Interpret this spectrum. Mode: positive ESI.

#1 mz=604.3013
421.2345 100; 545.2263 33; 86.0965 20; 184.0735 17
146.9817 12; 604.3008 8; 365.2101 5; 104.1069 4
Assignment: Composition C30H48NNaO8P+; not identified further. This ion alone may not settle the call. Observed at 243 s.
Peak formulas, by exact mass: 86.0965 = C5H12N+ | 104.1069 = C5H14NO+ | 146.9817 = C2H5NaO4P+ | 545.2263 = C27H39NaO8P+ | 604.3008 = C30H48NNaO8P+ precursor

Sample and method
Species: Tunicata
Mass spectrometer: 6545 Q-TOF LC/MS
Study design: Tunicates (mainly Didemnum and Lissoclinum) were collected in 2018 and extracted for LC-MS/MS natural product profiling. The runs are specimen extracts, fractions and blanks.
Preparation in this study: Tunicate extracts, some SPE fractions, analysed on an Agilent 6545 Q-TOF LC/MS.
Method: Agilent 6545 Q-TOF LC/MS
Material: tunicate
Title: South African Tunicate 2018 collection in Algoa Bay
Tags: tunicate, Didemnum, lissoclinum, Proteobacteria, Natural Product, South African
